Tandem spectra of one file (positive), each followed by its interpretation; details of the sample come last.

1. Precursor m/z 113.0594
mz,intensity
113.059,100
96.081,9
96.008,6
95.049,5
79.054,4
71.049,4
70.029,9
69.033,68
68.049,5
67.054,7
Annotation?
Ion formula C6H9O2+; adduct and structure open. May be an in-source fragment. Retention 2.8 min.
Peaks:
113.059: C6H9O2+ (precursor)
95.049: C6H7O+ (H2O lost)
71.049: C4H7O+ (C2H2O lost)
69.033: C4H5O+ (C2H4O lost)
67.054: C5H7+ (CH2O2 lost)

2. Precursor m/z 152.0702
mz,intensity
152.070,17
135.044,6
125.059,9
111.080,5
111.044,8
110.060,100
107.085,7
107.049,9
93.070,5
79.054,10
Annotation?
Ion formula C8H10NO2+; adduct and structure open. Retention 2.8 min.
Peaks:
152.070: C8H10NO2+ (precursor)
135.044: C8H7O2+ (NH3 lost)
125.059: C7H9O2+ (HCN lost)
111.044: C6H7O2+ (C2H3N lost)
110.060: C6H8NO+ (C2H2O lost)
107.049: C7H7O+ (CH3NO lost)
93.070: C7H9+ (CHNO2 lost)
79.054: C6H7+ (C2H3NO2 lost)

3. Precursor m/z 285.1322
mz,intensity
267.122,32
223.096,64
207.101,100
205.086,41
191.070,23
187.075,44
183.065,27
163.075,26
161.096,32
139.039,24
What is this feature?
C14H21O6+; most likely C14H20O6 as [M+H]+. No structure assigned. Retention 2.8 min.
Peaks:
267.122: C14H19O5+ (H2O lost)
223.096: C12H15O4+ (C2H6O2 lost)
207.101: C12H15O3+ (C2H6O3 lost)
205.086: C12H13O3+ (C2H8O3 lost)
191.070: C11H11O3+ (C3H10O3 lost)
187.075: C12H11O2+ (C2H10O4 lost)
183.065: C9H11O4+ (C5H10O2 lost)
163.075: C10H11O2+ (C4H10O4 lost)
161.096: C11H13O+ (C3H8O5 lost)
139.039: C7H7O3+ (C7H14O3 lost)

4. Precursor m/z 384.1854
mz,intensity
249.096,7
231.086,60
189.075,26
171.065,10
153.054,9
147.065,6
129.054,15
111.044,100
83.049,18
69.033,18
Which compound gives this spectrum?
C15H30NO10+; most likely C15H26O10 as [M+NH4]+. No structure assigned. Retention 2.9 min.
Peaks:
249.096: C10H17O7+ (C5H13NO3 lost)
189.075: C8H13O5+ (C7H17NO5 lost)
171.065: C8H11O4+
153.054: C8H9O3+
147.065: C6H11O4+
129.054: C6H9O3+
111.044: C6H7O2+
83.049: C5H7O+
69.033: C4H5O+

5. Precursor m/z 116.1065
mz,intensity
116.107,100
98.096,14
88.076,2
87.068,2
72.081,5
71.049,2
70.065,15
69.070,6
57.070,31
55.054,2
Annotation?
Ion formula C6H14NO+; adduct and structure open. Retention 2.9 min.
Peaks:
116.107: C6H14NO+ (precursor)
98.096: C6H12N+ (H2O lost)
88.076: C4H10NO+ (C2H4 lost)
72.081: C4H10N+ (C2H4O lost)
71.049: C4H7O+ (C2H7N lost)
70.065: C4H8N+ (C2H6O lost)
69.070: C5H9+ (CH5NO lost)
57.070: C4H9+ (C2H5NO lost)
55.054: C4H7+ (C2H7NO lost)

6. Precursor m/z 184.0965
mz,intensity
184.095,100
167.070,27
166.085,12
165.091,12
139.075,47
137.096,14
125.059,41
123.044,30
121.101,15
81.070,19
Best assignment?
C9H14NO3+; most likely C9H13NO3 as [M+H]+. No structure assigned. Retention 2.9 min.
Peaks:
184.095: C9H14NO3+ (precursor)
167.070: C9H11O3+ (NH3 lost)
166.085: C9H12NO2+ (H2O lost)
139.075: C8H11O2+ (CH3NO lost)
125.059: C7H9O2+ (C2H5NO lost)
123.044: C7H7O2+ (C2H7NO lost)
81.070: C6H9+ (C3H5NO3 lost)
Chance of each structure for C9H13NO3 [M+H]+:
0.19 3-Aipta, CC(=O)C1=C(O)C(C(C)C)NC1=O
0.81 something else

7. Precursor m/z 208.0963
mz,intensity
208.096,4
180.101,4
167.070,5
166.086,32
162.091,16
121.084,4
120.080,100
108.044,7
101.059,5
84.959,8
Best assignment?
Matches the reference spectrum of N-acetylphenylalanine. Formula C11H13NO3, ion [M+H]+, structure CC(=O)NC(Cc1ccccc1)C(=O)O. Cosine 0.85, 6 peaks. Retention 2.9 min.
Peaks:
208.096: C11H14NO3+ (precursor)
166.086: C9H12NO2+ (C2H2O lost)
162.091: C10H12NO+ (CH2O2 lost)
120.080: C8H10N+ phenylalanine immonium

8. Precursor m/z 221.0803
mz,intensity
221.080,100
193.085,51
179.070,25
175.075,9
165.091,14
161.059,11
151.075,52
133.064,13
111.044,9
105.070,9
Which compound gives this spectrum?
Ion formula C12H13O4+; adduct and structure open. Retention 3.0 min.
Peaks:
221.080: C12H13O4+ (precursor)
193.085: C11H13O3+ (CO lost)
179.070: C10H11O3+ (C2H2O lost)
175.075: C11H11O2+ (CH2O2 lost)
165.091: C10H13O2+ (C2O2 lost)
161.059: C10H9O2+ (C2H4O2 lost)
151.075: C9H11O2+ (C3H2O2 lost)
133.064: C9H9O+ (C3H4O3 lost)
111.044: C6H7O2+ (C6H6O2 lost)
105.070: C8H9+ (C4H4O4 lost)

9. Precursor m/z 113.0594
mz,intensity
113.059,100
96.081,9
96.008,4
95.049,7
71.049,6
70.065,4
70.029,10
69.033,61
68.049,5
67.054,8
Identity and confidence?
Ion formula C6H9O2+; adduct and structure open. May be an in-source fragment. Retention 3.0 min.
Peaks:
113.059: C6H9O2+ (precursor)
95.049: C6H7O+ (H2O lost)
71.049: C4H7O+ (C2H2O lost)
69.033: C4H5O+ (C2H4O lost)
67.054: C5H7+ (CH2O2 lost)

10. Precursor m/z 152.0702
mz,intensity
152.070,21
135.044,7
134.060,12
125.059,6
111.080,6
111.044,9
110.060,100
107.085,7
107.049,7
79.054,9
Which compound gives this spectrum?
Ion formula C8H10NO2+; adduct and structure open. Retention 3.0 min.
Peaks:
152.070: C8H10NO2+ (precursor)
135.044: C8H7O2+ (NH3 lost)
134.060: C8H8NO+ (H2O lost)
125.059: C7H9O2+ (HCN lost)
111.044: C6H7O2+ (C2H3N lost)
110.060: C6H8NO+ (C2H2O lost)
107.049: C7H7O+ (CH3NO lost)
79.054: C6H7+ (C2H3NO2 lost)

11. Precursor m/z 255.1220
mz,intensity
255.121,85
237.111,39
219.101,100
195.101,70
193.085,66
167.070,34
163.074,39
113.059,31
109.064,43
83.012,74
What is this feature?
C13H19O5+; most likely C13H18O5 as [M+H]+. No structure assigned. Retention 3.0 min.
Peaks:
255.121: C13H19O5+ (precursor)
237.111: C13H17O4+ (H2O lost)
219.101: C13H15O3+ (2 H2O lost)
195.101: C11H15O3+ (C2H4O2 lost)
193.085: C11H13O3+ (C2H6O2 lost)
167.070: C9H11O3+ (C4H8O2 lost)
113.059: C6H9O2+ (C7H10O3 lost)
109.064: C7H9O+ (C6H10O4 lost)
83.012: C4H3O2+ (C9H16O3 lost)
Chance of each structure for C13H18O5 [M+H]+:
0.11 CC(=CC(C)(O)C(C)O)c1cc(O)c(C)c(=O)o1 (in silico)
0.89 something else

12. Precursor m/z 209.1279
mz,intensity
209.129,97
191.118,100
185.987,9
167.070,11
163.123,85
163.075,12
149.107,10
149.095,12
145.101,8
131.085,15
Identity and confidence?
Ion formula C11H17N2O2+; adduct and structure open. Retention 3.1 min.
Peaks:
209.129: C11H17N2O2+ (precursor)
191.118: C11H15N2O+ (H2O lost)
163.123: C10H15N2+ (CH2O2 lost)
163.075: C10H11O2+ (CH6N2 lost)
149.107: C9H13N2+ (C2H4O2 lost)
149.095: C10H13O+ (CH4N2O lost)
131.085: C10H11+ (CH6N2O2 lost)

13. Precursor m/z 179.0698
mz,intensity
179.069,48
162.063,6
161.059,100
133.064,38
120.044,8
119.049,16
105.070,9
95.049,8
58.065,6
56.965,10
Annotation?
C10H11O3+; most likely C10H10O3 as [M+H]+. No structure assigned. Retention 3.1 min.
Peaks:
179.069: C10H11O3+ (precursor)
161.059: C10H9O2+ (H2O lost)
133.064: C9H9O+ (CH2O2 lost)
119.049: C8H7O+ (C2H4O2 lost)
105.070: C8H9+ (C2H2O3 lost)
95.049: C6H7O+ (C4H4O2 lost)

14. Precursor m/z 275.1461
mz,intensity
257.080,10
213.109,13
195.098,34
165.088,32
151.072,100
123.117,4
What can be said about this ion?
No confident match or formula. Retention 3.1 min.

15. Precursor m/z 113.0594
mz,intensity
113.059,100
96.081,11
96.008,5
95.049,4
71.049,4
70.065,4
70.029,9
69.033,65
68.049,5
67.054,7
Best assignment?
Ion formula C6H9O2+; adduct and structure open. May be an in-source fragment. Retention 3.2 min.
Peaks:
113.059: C6H9O2+ (precursor)
95.049: C6H7O+ (H2O lost)
71.049: C4H7O+ (C2H2O lost)
69.033: C4H5O+ (C2H4O lost)
67.054: C5H7+ (CH2O2 lost)

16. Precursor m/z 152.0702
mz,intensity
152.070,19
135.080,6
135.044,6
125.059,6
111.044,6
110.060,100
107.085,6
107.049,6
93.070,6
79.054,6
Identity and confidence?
Ion formula C8H10NO2+; adduct and structure open. Retention 3.3 min.
Peaks:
152.070: C8H10NO2+ (precursor)
135.044: C8H7O2+ (NH3 lost)
125.059: C7H9O2+ (HCN lost)
111.044: C6H7O2+ (C2H3N lost)
110.060: C6H8NO+ (C2H2O lost)
107.049: C7H7O+ (CH3NO lost)
93.070: C7H9+ (CHNO2 lost)
79.054: C6H7+ (C2H3NO2 lost)

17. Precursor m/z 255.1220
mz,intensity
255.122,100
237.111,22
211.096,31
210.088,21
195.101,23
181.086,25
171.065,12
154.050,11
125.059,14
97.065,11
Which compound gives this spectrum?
C13H19O5+; most likely C13H18O5 as [M+H]+. No structure assigned. Retention 3.3 min.
Peaks:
255.122: C13H19O5+ (precursor)
237.111: C13H17O4+ (H2O lost)
211.096: C11H15O4+ (C2H4O lost)
210.088: C11H14O4+•
195.101: C11H15O3+ (C2H4O2 lost)
181.086: C10H13O3+ (C3H6O2 lost)
171.065: C8H11O4+ (C5H8O lost)
125.059: C7H9O2+ (C6H10O3 lost)
97.065: C6H9O+ (C7H10O4 lost)

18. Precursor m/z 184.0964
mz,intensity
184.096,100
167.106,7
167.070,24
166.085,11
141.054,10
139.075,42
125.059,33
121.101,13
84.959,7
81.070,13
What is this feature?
Ion formula C9H14NO3+; adduct and structure open. Retention 3.3 min.
Peaks:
184.096: C9H14NO3+ (precursor)
167.070: C9H11O3+ (NH3 lost)
166.085: C9H12NO2+ (H2O lost)
141.054: C7H9O3+ (C2H5N lost)
139.075: C8H11O2+ (CH3NO lost)
125.059: C7H9O2+ (C2H5NO lost)
81.070: C6H9+ (C3H5NO3 lost)

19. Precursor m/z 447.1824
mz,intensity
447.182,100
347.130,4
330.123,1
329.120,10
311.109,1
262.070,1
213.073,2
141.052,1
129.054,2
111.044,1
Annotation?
C18H32NaO11+; most likely C18H32O11 as [M+Na]+. No structure assigned. This ion alone may not settle the call. Retention 3.3 min.
Peaks:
447.182: C18H32NaO11+ (precursor)
347.130: C13H24NaO9+ (C5H8O2 lost)
329.120: C13H22NaO8+ (C5H10O3 lost)
311.109: C13H20NaO7+ (C5H12O4 lost)
213.073: C8H14NaO5+
141.052: C5H10NaO3+
129.054: C6H9O3+
111.044: C6H7O2+

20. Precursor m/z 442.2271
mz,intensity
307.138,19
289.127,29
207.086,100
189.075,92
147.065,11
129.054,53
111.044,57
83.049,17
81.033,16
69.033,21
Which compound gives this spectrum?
C18H36NO11+; most likely C18H32O11 as [M+NH4]+. No structure assigned. Retention 3.3 min.
Peaks:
307.138: C13H23O8+ (C5H13NO3 lost)
207.086: C8H15O6+
189.075: C8H13O5+
147.065: C6H11O4+
129.054: C6H9O3+
111.044: C6H7O2+
83.049: C5H7O+
81.033: C5H5O+
69.033: C4H5O+

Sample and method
Organism: Alternaria
Mass spectrometer: Q Exactive
Preparation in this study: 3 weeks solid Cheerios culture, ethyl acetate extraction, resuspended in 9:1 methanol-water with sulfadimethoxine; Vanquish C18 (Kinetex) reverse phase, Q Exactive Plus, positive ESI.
Material: fungal culture extract
Time: 3 weeks
Method: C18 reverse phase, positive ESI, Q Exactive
Extract: ethyl acetate
Dataset: Chemical and Genetic Fungal Diversity
Accession: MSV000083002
